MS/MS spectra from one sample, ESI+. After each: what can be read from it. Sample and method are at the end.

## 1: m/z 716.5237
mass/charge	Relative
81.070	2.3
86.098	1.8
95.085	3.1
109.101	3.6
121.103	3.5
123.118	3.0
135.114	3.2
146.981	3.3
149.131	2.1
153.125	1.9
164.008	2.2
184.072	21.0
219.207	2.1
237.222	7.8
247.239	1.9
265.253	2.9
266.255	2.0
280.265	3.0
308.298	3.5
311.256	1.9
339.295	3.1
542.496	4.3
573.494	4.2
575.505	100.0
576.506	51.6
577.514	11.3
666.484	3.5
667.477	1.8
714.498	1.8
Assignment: Composition C39H75NO8P+; not identified further. Likely class: Glycerophospholipids. RT 9.6 min.
Peak formulas, by exact mass: 237.222 = C16H29O+; 575.505 = C37H67O4+ loss of C2H8NO4P

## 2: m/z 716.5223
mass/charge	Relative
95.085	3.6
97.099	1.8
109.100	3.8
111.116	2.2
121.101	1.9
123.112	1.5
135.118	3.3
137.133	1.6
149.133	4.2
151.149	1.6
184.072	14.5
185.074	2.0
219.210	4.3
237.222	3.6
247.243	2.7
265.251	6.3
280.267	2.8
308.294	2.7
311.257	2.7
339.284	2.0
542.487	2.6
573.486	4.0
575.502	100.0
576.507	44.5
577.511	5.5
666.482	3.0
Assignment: Composition C39H75NO8P+; not identified further. RT 9.6 min.
Peak formulas, by exact mass: 149.133 = C11H17+; 219.210 = C16H27+; 573.486 = C37H65O4+ loss of C2H10NO4P; 575.502 = C37H67O4+ loss of C2H8NO4P

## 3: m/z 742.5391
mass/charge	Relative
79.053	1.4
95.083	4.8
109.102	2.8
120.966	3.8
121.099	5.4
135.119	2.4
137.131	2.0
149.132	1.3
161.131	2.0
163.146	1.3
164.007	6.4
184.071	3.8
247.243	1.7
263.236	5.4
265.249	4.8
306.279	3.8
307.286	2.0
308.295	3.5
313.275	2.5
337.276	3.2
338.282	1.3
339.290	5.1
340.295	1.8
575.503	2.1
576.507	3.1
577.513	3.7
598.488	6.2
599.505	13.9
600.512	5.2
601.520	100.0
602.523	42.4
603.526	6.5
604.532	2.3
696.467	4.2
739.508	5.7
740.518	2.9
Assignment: Fragments are those of a phosphatidylethanolamine. Mass fits PE 36:3, C41H76NO8P, as [M+H]+. Only the total of carbons and double bonds is known. RT 9.7 min.
Peak formulas, by exact mass: 339.290 = C21H39O3+; 599.505 = C39H67O4+ loss of C2H10NO4P; 600.512 = C35H71NO4P+ loss of C6H6O4; 601.520 = C39H69O4+ loss of C2H8NO4P

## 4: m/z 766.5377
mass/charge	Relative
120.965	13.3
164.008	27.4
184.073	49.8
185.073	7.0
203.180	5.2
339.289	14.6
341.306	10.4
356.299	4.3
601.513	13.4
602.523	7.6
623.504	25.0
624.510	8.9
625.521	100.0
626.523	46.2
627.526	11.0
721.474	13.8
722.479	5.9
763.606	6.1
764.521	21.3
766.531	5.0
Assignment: Composition C43H77NO8P+; not identified further. Likely class: Glycerophospholipids. RT 9.7 min.
Peak formulas, by exact mass: 203.180 = C15H23+; 339.289 = C21H39O3+; 341.306 = C21H41O3+; 625.521 = C41H69O4+ loss of C2H8NO4P; 766.531 = C43H77NO8P+ (precursor)

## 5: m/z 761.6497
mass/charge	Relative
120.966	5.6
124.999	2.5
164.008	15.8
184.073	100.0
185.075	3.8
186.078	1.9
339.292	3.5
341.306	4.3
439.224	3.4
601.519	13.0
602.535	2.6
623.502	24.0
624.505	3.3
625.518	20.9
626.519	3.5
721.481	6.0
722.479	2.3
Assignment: Fragments are those of a sphingomyelin. Mass fits SM 38:0;O2, C43H89N2O6P, as [M+H]+. Only the total of carbons and double bonds is known. RT 9.8 min.
Peak formulas, by exact mass: 341.306 = C21H41O3+

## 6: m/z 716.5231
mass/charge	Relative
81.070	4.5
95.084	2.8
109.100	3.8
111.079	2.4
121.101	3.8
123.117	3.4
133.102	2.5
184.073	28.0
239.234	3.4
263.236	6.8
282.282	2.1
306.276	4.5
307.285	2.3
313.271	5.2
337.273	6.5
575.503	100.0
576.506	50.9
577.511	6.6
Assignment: Composition C39H75NO8P+; not identified further. Likely class: Glycerophospholipids. RT 10.2 min.
Peak formulas, by exact mass: 81.070 = C6H9+; 263.236 = C18H31O+; 337.273 = C21H37O3+; 575.503 = C37H67O4+ loss of C2H8NO4P

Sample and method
Mass spectrometer: maXis
Method: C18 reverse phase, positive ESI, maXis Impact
Run type: blank
Project: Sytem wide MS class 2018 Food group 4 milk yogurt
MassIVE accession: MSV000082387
